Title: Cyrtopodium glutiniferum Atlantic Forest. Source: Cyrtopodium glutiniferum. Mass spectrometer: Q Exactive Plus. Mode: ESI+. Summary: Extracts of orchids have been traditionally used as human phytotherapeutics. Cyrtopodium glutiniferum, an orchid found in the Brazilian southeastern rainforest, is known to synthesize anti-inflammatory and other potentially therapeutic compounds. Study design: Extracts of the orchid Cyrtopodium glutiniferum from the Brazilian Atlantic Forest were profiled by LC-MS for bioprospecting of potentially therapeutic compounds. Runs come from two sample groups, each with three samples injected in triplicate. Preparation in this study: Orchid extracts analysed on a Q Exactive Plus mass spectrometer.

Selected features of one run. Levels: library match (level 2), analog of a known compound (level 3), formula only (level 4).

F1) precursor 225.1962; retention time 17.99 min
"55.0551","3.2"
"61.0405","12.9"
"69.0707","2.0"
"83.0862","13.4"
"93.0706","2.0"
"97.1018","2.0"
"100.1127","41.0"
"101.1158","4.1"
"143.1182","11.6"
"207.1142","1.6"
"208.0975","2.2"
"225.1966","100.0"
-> C13H24N2O, seen as [M+H]+; assigned to Dicyclohexylurea, O=C(NC1CCCCC1)NC1CCCCC1. Confidence 0.97.
Fragment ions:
55.0551 C4H7+ (loss of C9H18N2O)
69.0707 C5H9+ (loss of C8H16N2O)
83.0862 C6H11+ (piece *C1CCCCC1)
93.0706 C7H9+ (loss of C6H16N2O)
97.1018 C7H13+ (loss of C6H12N2O)
100.1127 C6H14N+ (piece *NC1CCCCC1)
143.1182 C7H15N2O+ (piece *NC(=O)NC1CCCCC1)
225.1966 C13H25N2O+ precursor
Structure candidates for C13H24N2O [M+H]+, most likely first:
97% Dicyclohexylurea, O=C(NC1CCCCC1)NC1CCCCC1
3% none of these

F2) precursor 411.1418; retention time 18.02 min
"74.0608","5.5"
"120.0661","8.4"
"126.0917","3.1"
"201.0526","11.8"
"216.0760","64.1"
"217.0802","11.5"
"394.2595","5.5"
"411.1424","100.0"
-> C21H24NaO7+; most likely C21H24O7 as [M+Na]+. No structure assigned. Confidence 0.94.
Fragment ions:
201.0526 C10H10NaO3+
216.0760 C11H13NaO3+•
411.1424 C21H24NaO7+ precursor
Structure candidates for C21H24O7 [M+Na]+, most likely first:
6% C=CCc1cc(OC)c(OC(C)C(O)c2cc(O)c3c(c2)OCO3)c(OC)c1 (in silico)
3% C=CCc1cc(OC)c(OC(CO)C(=O)c2ccc(O)c(OC)c2)c(OC)c1 (in silico)
3% C=CCc1cc(OC)c(OC(C)C(O)c2cc3c(cc2O)OCO3)c(OC)c1 (in silico)
88% none of these

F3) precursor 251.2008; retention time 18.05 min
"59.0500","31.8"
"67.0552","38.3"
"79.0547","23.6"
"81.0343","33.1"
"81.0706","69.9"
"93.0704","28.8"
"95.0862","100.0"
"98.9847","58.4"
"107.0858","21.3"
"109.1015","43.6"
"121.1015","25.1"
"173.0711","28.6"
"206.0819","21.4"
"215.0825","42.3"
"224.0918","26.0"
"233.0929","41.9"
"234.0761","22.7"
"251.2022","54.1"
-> Ion formula C16H27O2+; adduct and structure open. Confidence 1.00.
Fragment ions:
59.0500 C3H7O+ (loss of C13H20O)
67.0552 C5H7+ (loss of C11H20O2)
79.0547 C6H7+ (loss of C10H20O2)
81.0343 C5H5O+ (loss of C11H22O)
81.0706 C6H9+ (loss of C10H18O2)
93.0704 C7H9+ (loss of C9H18O2)
95.0862 C7H11+ (loss of C9H16O2)
107.0858 C8H11+ (loss of C8H16O2)
109.1015 C8H13+ (loss of C8H14O2)
121.1015 C9H13+ (loss of C7H14O2)
251.2022 C16H27O2+ precursor

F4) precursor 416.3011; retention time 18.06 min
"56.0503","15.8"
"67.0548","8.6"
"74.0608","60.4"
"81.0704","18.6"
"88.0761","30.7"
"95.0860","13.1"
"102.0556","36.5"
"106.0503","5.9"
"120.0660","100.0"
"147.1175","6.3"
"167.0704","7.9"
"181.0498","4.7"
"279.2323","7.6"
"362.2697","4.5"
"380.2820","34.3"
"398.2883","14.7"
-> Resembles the [M+H]+ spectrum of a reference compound (CCCCCCCCCCCCCCCC(=O)NC(CCO)C(=O)O, m/z 358.2952); the precursor differs by +C2H2O2. Ion C22H42NO6+, neutral C22H41NO6. The formula is firmer than the structure.
Fragment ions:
56.0503 C3H6N+
67.0548 C5H7+
74.0608 C3H8NO+
81.0704 C6H9+
95.0860 C7H11+
102.0556 C4H8NO2+
120.0660 C4H10NO3+
380.2820 C22H38NO4+ (loss of 2 H2O)

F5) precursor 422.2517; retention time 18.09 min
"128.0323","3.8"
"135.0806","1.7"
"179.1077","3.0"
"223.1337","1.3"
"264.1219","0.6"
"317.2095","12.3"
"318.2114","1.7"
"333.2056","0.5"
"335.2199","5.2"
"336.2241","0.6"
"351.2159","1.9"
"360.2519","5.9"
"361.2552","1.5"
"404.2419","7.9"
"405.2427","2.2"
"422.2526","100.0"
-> C21H37NNaO6+; most likely C21H37NO6 as [M+Na]+. No structure assigned. Confidence 0.97.
Fragment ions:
128.0323 C3H7NNaO3+
135.0806 C9H11O+
179.1077 C11H15O2+
223.1337 C13H19O3+ (loss of C8H18NNaO3)
264.1219 C12H19NNaO4+ (loss of C9H18O2)
317.2095 C18H30NaO3+ (loss of C3H7NO3)
333.2056 C18H30NaO4+ (loss of C3H7NO2)
335.2199 C18H32NaO4+ (loss of C3H5NO2)
351.2159 C18H32NaO5+ (loss of C3H5NO)
360.2519 C20H35NNaO3+ (loss of CH2O3)
404.2419 C21H35NNaO5+ (loss of H2O)
422.2526 C21H37NNaO6+ precursor

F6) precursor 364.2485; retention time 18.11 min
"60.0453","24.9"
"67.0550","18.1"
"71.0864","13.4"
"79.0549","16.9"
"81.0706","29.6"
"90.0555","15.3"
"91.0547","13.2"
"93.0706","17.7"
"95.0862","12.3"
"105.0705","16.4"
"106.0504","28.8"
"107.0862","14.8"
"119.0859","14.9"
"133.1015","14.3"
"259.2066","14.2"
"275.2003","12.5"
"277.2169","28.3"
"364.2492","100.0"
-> Ion formula C21H34NO4+; adduct and structure open. Confidence 1.00.
Fragment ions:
60.0453 C2H6NO+
67.0550 C5H7+
71.0864 C5H11+
79.0549 C6H7+
81.0706 C6H9+
90.0555 C3H8NO2+
91.0547 C7H7+
93.0706 C7H9+
95.0862 C7H11+
105.0705 C8H9+
106.0504 C3H8NO3+
107.0862 C8H11+
119.0859 C9H11+
133.1015 C10H13+
259.2066 C18H27O+ (loss of C3H7NO3)
277.2169 C18H29O2+ (loss of C3H5NO2)
364.2492 C21H34NO4+ precursor

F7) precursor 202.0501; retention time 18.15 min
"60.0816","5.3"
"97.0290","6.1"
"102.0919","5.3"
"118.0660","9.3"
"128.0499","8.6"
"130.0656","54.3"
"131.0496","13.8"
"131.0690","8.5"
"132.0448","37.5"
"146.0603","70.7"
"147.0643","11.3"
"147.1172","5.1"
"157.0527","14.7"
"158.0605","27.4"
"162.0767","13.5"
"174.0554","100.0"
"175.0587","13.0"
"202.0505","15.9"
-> Ion formula C11H8NO3+; adduct and structure open. Confidence 1.00.
Fragment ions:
97.0290 C5H5O2+ (loss of C6H3NO)
118.0660 C8H8N+ (loss of C3O3)
128.0499 C9H6N+ (loss of C2H2O3)
130.0656 C9H8N+ (loss of C2O3)
131.0496 C9H7O+ (loss of C2HNO2)
132.0448 C8H6NO+ (loss of C3H2O2)
146.0603 C9H8NO+ (loss of C2O2)
157.0527 C10H7NO+•
158.0605 C10H8NO+ (loss of CO2)
174.0554 C10H8NO2+ (loss of CO)
202.0505 C11H8NO3+ precursor

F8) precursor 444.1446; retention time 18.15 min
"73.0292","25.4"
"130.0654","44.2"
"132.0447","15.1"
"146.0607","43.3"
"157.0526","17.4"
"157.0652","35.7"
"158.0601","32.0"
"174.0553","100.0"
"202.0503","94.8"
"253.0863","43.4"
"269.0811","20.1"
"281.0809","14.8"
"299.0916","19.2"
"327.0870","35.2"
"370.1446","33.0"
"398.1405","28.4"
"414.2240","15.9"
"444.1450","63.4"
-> C26H22NO6+; most likely C26H21NO6 as [M+H]+. No structure assigned. Confidence 0.91.
Fragment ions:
73.0292 C3H5O2+
130.0654 C9H8N+
132.0447 C8H6NO+
146.0607 C9H8NO+
157.0526 C10H7NO+•
157.0652 C11H9O+
158.0601 C10H8NO+
174.0553 C10H8NO2+
202.0503 C11H8NO3+
253.0863 C16H13O3+ (loss of C10H9NO3)
269.0811 C16H13O4+ (loss of C10H9NO2)
327.0870 C18H15O6+ (loss of C8H7N)
370.1446 C24H20NO3+ (loss of C2H2O3)
398.1405 C25H20NO4+ (loss of CH2O2)
444.1450 C26H22NO6+ precursor

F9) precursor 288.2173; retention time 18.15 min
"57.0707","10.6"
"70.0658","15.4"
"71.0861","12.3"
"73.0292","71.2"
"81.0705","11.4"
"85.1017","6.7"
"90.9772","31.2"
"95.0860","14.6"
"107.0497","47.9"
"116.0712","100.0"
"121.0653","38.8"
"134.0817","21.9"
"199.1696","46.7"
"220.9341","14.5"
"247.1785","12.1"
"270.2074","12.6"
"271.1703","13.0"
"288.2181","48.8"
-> Ion formula C15H30NO4+; adduct and structure open. Confidence 1.00.
Fragment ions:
57.0707 C4H9+
70.0658 C4H8N+
71.0861 C5H11+
73.0292 C3H5O2+
81.0705 C6H9+
85.1017 C6H13+
95.0860 C7H11+ (loss of C8H19NO4)
107.0497 C7H7O+ (loss of C8H23NO3)
116.0712 C5H10NO2+ (loss of C10H20O2)
121.0653 C8H9O+ (loss of C7H21NO3)
134.0817 C5H12NO3+ (loss of C10H18O)
199.1696 C12H23O2+ (loss of C3H7NO2)
270.2074 C15H28NO3+ (loss of H2O)
288.2181 C15H30NO4+ precursor

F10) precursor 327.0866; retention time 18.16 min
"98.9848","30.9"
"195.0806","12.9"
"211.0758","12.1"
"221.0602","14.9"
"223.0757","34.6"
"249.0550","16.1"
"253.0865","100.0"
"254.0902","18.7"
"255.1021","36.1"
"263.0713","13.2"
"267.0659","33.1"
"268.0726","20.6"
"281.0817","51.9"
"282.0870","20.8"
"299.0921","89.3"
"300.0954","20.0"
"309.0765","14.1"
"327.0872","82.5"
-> Ion formula C18H15O6+; adduct and structure open. Confidence 1.00.
Fragment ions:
195.0806 C14H11O+ (loss of C4H4O5)
211.0758 C14H11O2+ (loss of C4H4O4)
221.0602 C15H9O2+ (loss of C3H6O4)
223.0757 C15H11O2+ (loss of C3H4O4)
249.0550 C16H9O3+ (loss of C2H6O3)
253.0865 C16H13O3+ (loss of C2H2O3)
255.1021 C16H15O3+ (loss of C2O3)
263.0713 C17H11O3+ (loss of CH2O2 + H2O)
267.0659 C16H11O4+ (loss of C2H4O2)
281.0817 C17H13O4+ (loss of CH2O2)
299.0921 C17H15O5+ (loss of CO)
309.0765 C18H13O5+ (loss of H2O)
327.0872 C18H15O6+ precursor

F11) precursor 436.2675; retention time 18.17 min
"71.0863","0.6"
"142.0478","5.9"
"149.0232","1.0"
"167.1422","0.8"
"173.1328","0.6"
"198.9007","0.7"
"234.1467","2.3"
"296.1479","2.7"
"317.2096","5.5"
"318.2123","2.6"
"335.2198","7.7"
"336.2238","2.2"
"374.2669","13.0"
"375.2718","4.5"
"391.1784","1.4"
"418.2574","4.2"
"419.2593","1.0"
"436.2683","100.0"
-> C22H39NNaO6+; most likely C22H39NO6 as [M+Na]+. No structure assigned. Confidence 0.99.
Fragment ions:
71.0863 C5H11+
142.0478 C4H9NNaO3+
149.0232 C8H5O3+
167.1422 C9H20NaO+
173.1328 C13H17+
234.1467 C12H21NNaO2+
296.1479 C13H23NNaO5+ (loss of C9H16O)
317.2096 C18H30NaO3+ (loss of C4H9NO3)
335.2198 C18H32NaO4+ (loss of C4H7NO2)
418.2574 C22H37NNaO5+ (loss of H2O)
436.2683 C22H39NNaO6+ precursor

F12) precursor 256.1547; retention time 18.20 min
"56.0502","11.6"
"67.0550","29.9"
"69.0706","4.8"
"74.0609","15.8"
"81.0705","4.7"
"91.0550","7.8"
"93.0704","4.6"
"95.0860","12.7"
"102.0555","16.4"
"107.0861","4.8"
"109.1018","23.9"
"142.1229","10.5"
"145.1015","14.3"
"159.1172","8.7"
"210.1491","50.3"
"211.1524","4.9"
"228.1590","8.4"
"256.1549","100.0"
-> Ion formula C13H22NO4+; adduct and structure open. Confidence 0.99.
Fragment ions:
56.0502 C3H6N+
67.0550 C5H7+ (loss of C8H15NO4)
69.0706 C5H9+ (loss of C8H13NO4)
74.0609 C3H8NO+ (loss of C10H14O3)
81.0705 C6H9+ (loss of C7H13NO4)
91.0550 C7H7+ (loss of C6H15NO4)
93.0704 C7H9+ (loss of C6H13NO4)
95.0860 C7H11+ (loss of C6H11NO4)
102.0555 C4H8NO2+ (loss of C9H14O2)
107.0861 C8H11+ (loss of C5H11NO4)
109.1018 C8H13+ (loss of C5H9NO4)
142.1229 C8H16NO+ (loss of C5H6O3)
145.1015 C11H13+ (loss of C2H9NO4)
159.1172 C12H15+ (loss of CH7NO4)
210.1491 C12H20NO2+ (loss of CH2O2)
256.1549 C13H22NO4+ precursor

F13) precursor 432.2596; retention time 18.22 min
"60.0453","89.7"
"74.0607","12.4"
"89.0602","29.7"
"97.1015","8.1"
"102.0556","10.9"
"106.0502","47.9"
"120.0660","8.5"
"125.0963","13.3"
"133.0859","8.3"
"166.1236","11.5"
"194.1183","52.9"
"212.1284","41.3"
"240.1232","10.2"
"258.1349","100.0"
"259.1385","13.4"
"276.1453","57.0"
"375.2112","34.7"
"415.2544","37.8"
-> C21H38NO8+; most likely C21H37NO8 as [M+H]+. No structure assigned. Class: Carboxylic acids and derivatives. Confidence 0.98.
Fragment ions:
60.0453 C2H6NO+
74.0607 C3H8NO+
89.0602 C4H9O2+
97.1015 C7H13+
102.0556 C4H8NO2+
106.0502 C3H8NO3+
120.0660 C4H10NO3+
125.0963 C8H13O+
133.0859 C6H13O3+
166.1236 C10H16NO+
194.1183 C11H16NO2+
212.1284 C11H18NO3+
240.1232 C12H18NO4+ (loss of C9H20O4)
258.1349 C12H20NO5+ (loss of C9H18O3)
276.1453 C12H22NO6+ (loss of C9H16O2)

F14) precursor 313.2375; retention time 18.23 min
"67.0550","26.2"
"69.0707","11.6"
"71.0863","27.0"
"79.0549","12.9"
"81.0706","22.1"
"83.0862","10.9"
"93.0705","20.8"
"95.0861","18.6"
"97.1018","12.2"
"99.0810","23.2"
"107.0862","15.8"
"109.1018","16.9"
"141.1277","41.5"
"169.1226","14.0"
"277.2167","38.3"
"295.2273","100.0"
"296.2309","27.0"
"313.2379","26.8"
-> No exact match. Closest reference: FA 18:2;O ([M+H]+ 297.2424), shifted by +15.9949 (+O). That gives C18H32O4 ([M+H]+). The link is tentative.
Fragment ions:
67.0550 C5H7+
69.0707 C5H9+
71.0863 C5H11+
79.0549 C6H7+
81.0706 C6H9+
83.0862 C6H11+
93.0705 C7H9+
95.0861 C7H11+
97.1018 C7H13+
99.0810 C6H11O+
107.0862 C8H11+
109.1018 C8H13+
169.1226 C10H17O2+ (loss of C8H16O2)
277.2167 C18H29O2+ (loss of 2 H2O)
295.2273 C18H31O3+ (loss of H2O)
313.2379 C18H33O4+ precursor

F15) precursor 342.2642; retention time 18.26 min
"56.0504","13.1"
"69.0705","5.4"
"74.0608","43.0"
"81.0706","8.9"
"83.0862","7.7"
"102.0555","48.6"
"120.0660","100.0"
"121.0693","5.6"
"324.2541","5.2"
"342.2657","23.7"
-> Lipid FA 15:1 amide of threonine (C19H35NO4, [M+H]+), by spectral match. The chain is known only by its carbons and double bonds.
Fragment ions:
56.0504 C3H6N+
69.0705 C5H9+
74.0608 C3H8NO+
81.0706 C6H9+
83.0862 C6H11+
102.0555 C4H8NO2+
120.0660 C4H10NO3+
324.2541 C19H34NO3+ (loss of H2O)
342.2657 C19H36NO4+ precursor

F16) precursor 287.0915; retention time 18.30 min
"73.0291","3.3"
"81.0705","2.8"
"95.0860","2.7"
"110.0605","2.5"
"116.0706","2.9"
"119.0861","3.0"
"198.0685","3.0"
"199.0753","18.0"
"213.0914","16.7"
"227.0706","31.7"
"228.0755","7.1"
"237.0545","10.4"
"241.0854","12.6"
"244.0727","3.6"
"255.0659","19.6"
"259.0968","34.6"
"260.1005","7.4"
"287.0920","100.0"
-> Ion formula C16H15O5+; adduct and structure open. Confidence 1.00.
Fragment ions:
73.0291 C3H5O2+
81.0705 C6H9+
119.0861 C9H11+ (loss of C7H4O5)
199.0753 C13H11O2+ (loss of C3H4O3)
213.0914 C14H13O2+ (loss of C2H2O3)
227.0706 C14H11O3+ (loss of C2H4O2)
255.0659 C15H11O4+ (loss of CH4O)
259.0968 C15H15O4+ (loss of CO)
287.0920 C16H15O5+ precursor

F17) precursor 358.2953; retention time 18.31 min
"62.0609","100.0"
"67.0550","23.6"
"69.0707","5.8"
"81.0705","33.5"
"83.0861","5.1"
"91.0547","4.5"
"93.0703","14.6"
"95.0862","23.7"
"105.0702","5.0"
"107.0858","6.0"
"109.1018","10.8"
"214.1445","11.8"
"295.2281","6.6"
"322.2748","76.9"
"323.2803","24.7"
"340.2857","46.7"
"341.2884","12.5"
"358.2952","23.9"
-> Ion formula C20H40NO4+; adduct and structure open. Confidence 1.00.
Fragment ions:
62.0609 C2H8NO+
67.0550 C5H7+
69.0707 C5H9+
81.0705 C6H9+
83.0861 C6H11+
91.0547 C7H7+
93.0703 C7H9+
95.0862 C7H11+
105.0702 C8H9+
107.0858 C8H11+
109.1018 C8H13+
214.1445 C11H20NO3+ (loss of C9H20O)
295.2281 C18H31O3+ (loss of C2H9NO)
322.2748 C20H36NO2+ (loss of 2 H2O)
340.2857 C20H38NO3+ (loss of H2O)
358.2952 C20H40NO4+ precursor

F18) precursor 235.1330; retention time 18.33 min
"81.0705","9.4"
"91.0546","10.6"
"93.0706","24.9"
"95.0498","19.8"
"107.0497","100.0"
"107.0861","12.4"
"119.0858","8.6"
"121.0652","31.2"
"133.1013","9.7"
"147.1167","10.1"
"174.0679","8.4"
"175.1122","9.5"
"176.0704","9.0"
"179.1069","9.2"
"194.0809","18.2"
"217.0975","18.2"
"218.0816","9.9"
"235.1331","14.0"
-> Ion formula C14H19O3+; adduct and structure open. Confidence 1.00.
Fragment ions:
81.0705 C6H9+ (loss of C8H10O3)
91.0546 C7H7+ (loss of C7H12O3)
93.0706 C7H9+ (loss of C7H10O3)
95.0498 C6H7O+ (loss of C8H12O2)
107.0497 C7H7O+ (loss of C7H12O2)
107.0861 C8H11+ (loss of C6H8O3)
119.0858 C9H11+ (loss of C5H8O3)
121.0652 C8H9O+ (loss of C6H10O2)
133.1013 C10H13+ (loss of C4H6O3)
147.1167 C11H15+ (loss of C3H4O3)
175.1122 C12H15O+ (loss of C2H4O2)
179.1069 C11H15O2+ (loss of C3H4O)
235.1331 C14H19O3+ precursor

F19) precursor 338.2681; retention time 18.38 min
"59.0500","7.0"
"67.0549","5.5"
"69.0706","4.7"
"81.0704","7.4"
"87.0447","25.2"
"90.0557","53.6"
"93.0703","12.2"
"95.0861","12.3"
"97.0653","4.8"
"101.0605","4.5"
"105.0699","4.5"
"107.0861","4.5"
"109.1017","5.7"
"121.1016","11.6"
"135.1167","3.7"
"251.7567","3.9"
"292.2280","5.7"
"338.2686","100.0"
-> Tentative: FA 17:2 amide of alanine (C20H35NO3, [M+H]+). The chain is known only by its carbons and double bonds.
Fragment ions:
67.0549 C5H7+
69.0706 C5H9+
81.0704 C6H9+
90.0557 C3H8NO2+
93.0703 C7H9+
95.0861 C7H11+
97.0653 C6H9O+
105.0699 C8H9+
107.0861 C8H11+
109.1017 C8H13+
121.1016 C9H13+
135.1167 C10H15+
338.2686 C20H36NO3+ precursor

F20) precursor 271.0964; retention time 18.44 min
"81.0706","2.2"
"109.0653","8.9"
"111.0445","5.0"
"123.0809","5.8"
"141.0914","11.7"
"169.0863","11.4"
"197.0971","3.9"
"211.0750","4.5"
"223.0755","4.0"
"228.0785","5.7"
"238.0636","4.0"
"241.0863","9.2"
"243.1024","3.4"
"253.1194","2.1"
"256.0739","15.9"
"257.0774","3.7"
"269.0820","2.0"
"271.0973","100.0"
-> C16H15O4+; most likely C16H14O4 as [M+H]+. No structure assigned. Confidence 0.78.
Fragment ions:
81.0706 C6H9+ (loss of C10H6O4)
109.0653 C7H9O+ (loss of C9H6O3)
111.0445 C6H7O2+ (loss of C10H8O2)
123.0809 C8H11O+ (loss of C8H4O3)
197.0971 C14H13O+ (loss of C2H2O3)
223.0755 C15H11O2+ (loss of CH4O2)
228.0785 C14H12O3+•
238.0636 C15H10O3+•
241.0863 C15H13O3+ (loss of CH2O)
243.1024 C15H15O3+ (loss of CO)
256.0739 C15H12O4+•
271.0973 C16H15O4+ precursor

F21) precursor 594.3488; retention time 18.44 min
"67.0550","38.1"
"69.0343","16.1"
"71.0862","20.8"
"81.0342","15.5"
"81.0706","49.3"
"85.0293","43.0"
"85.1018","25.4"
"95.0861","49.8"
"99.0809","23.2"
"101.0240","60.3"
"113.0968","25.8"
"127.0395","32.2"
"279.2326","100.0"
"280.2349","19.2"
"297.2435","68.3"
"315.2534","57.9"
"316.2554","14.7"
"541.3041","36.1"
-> C28H52NO12+; most likely C28H48O12 as [M+NH4]+. No structure assigned. Confidence 0.99.
Fragment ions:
67.0550 C5H7+
69.0343 C4H5O+
71.0862 C5H11+
81.0342 C5H5O+
81.0706 C6H9+
85.0293 C4H5O2+
85.1018 C6H13+
95.0861 C7H11+
99.0809 C6H11O+
101.0240 C4H5O3+
113.0968 C7H13O+
127.0395 C6H7O3+
279.2326 C18H31O2+
297.2435 C18H33O3+
315.2534 C18H35O4+
541.3041 C28H45O10+ (loss of 2 H2O + NH3)

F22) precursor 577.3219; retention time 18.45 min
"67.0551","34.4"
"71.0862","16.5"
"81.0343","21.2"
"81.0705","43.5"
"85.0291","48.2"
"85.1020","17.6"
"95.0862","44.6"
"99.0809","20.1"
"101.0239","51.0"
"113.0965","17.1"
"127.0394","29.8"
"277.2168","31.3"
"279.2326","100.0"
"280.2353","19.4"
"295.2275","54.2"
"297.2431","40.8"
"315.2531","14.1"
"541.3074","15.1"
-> Ion formula C28H49O12+; adduct and structure open. Confidence 0.94.
Fragment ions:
67.0551 C5H7+
71.0862 C5H11+
81.0343 C5H5O+
81.0705 C6H9+
85.0291 C4H5O2+
85.1020 C6H13+
95.0862 C7H11+
99.0809 C6H11O+
101.0239 C4H5O3+
113.0965 C7H13O+
127.0394 C6H7O3+
277.2168 C18H29O2+
279.2326 C18H31O2+
295.2275 C18H31O3+
297.2431 C18H33O3+

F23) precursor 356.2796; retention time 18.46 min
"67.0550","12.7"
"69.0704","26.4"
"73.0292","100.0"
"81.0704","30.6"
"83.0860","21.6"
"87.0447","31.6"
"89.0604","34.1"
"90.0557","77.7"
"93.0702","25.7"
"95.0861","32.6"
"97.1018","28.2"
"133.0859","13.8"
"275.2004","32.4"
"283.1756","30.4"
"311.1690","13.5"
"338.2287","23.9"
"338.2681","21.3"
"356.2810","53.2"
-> Ion formula C20H38NO4+; adduct and structure open. Confidence 0.99.
Fragment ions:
67.0550 C5H7+
69.0704 C5H9+
73.0292 C3H5O2+
81.0704 C6H9+
83.0860 C6H11+
87.0447 C4H7O2+
90.0557 C3H8NO2+
93.0702 C7H9+
95.0861 C7H11+
97.1018 C7H13+
356.2810 C20H38NO4+ precursor

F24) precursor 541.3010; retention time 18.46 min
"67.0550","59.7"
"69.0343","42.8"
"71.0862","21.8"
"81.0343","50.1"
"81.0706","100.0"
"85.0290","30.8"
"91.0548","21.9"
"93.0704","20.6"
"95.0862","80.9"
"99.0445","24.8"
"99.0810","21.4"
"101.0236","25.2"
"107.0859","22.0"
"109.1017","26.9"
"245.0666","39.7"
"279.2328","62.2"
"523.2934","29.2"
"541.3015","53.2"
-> Ion formula C28H45O10+; adduct and structure open. Confidence 0.98.
Fragment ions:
67.0550 C5H7+
69.0343 C4H5O+
71.0862 C5H11+
81.0343 C5H5O+
81.0706 C6H9+
85.0290 C4H5O2+
91.0548 C7H7+
93.0704 C7H9+
95.0862 C7H11+
99.0445 C5H7O2+
99.0810 C6H11O+
101.0236 C4H5O3+
107.0859 C8H11+
109.1017 C8H13+
245.0666 C10H13O7+
279.2328 C18H31O2+
523.2934 C28H43O9+ (loss of H2O)
541.3015 C28H45O10+ precursor

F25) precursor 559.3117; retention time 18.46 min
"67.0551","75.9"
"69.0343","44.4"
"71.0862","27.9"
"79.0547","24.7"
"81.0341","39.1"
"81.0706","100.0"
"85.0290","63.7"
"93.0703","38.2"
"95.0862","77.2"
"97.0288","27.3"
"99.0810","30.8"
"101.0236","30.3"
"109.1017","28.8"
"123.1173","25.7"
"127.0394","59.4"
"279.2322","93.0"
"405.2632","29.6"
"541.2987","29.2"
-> Ion formula C28H47O11+; adduct and structure open. Confidence 0.96.
Fragment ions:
67.0551 C5H7+
69.0343 C4H5O+
71.0862 C5H11+
79.0547 C6H7+
81.0341 C5H5O+
81.0706 C6H9+
85.0290 C4H5O2+
93.0703 C7H9+
95.0862 C7H11+
97.0288 C5H5O2+
99.0810 C6H11O+
101.0236 C4H5O3+
109.1017 C8H13+
123.1173 C9H15+
127.0394 C6H7O3+
279.2322 C18H31O2+

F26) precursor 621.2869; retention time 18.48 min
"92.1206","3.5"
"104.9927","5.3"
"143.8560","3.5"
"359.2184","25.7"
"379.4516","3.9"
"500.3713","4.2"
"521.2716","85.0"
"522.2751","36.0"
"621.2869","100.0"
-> Not annotated.

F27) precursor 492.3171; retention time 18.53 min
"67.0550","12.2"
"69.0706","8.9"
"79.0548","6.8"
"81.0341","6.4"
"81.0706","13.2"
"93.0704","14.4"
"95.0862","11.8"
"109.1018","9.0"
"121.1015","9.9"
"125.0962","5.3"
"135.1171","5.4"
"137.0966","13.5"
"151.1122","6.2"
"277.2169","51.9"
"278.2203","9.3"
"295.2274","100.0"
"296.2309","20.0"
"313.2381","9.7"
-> C24H46NO9+; most likely C24H42O9 as [M+NH4]+. No structure assigned. Class: Fatty Acyls. Confidence 0.94.
Fragment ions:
67.0550 C5H7+
69.0706 C5H9+
79.0548 C6H7+
81.0341 C5H5O+
81.0706 C6H9+
93.0704 C7H9+
95.0862 C7H11+
109.1018 C8H13+
121.1015 C9H13+
125.0962 C8H13O+
135.1171 C10H15+
137.0966 C9H13O+
151.1122 C10H15O+
295.2274 C18H31O3+ (loss of C6H15NO6)
313.2381 C18H33O4+ (loss of C6H13NO5)

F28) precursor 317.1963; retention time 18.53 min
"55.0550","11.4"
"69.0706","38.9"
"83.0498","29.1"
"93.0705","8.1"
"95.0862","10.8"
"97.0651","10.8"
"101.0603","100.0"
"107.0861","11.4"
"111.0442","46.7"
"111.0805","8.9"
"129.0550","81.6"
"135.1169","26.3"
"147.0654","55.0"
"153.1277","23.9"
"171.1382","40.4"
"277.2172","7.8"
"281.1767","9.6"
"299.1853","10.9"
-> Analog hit: 3-hydroxydecanoyl glutamic acid | CCCCCCCC(O)CC(=O)NC(CCC(=O)O)C(=O)O | [M+H]+ | delta -0.9952 | +CH -N. Formula C16H28O6, [M+H]+. The formula is firmer than the structure.
Fragment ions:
55.0550 C4H7+
69.0706 C5H9+
83.0498 C5H7O+
93.0705 C7H9+
95.0862 C7H11+
97.0651 C6H9O+
101.0603 C5H9O2+
107.0861 C8H11+
129.0550 C6H9O3+ (loss of C10H20O3)
135.1169 C10H15+ (loss of C6H14O6)
147.0654 C6H11O4+ (loss of C10H18O2)
153.1277 C10H17O+ (loss of C6H12O5)
281.1767 C16H25O4+ (loss of 2 H2O)

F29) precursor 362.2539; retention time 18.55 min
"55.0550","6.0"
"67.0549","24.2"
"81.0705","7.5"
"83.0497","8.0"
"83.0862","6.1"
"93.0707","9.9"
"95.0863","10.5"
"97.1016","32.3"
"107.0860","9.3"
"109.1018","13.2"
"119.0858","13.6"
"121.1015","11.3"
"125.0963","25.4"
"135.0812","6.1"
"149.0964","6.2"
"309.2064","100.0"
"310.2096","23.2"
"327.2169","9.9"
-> C18H36NO6+; most likely C18H32O6 as [M+NH4]+. No structure assigned. Confidence 0.90.
Fragment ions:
55.0550 C4H7+
67.0549 C5H7+
81.0705 C6H9+
83.0497 C5H7O+
83.0862 C6H11+
93.0707 C7H9+
95.0863 C7H11+
97.1016 C7H13+
107.0860 C8H11+
109.1018 C8H13+
119.0858 C9H11+
121.1015 C9H13+
125.0963 C8H13O+
135.0812 C9H11O+
149.0964 C10H13O+
309.2064 C18H29O4+ (loss of 2 H2O + NH3)
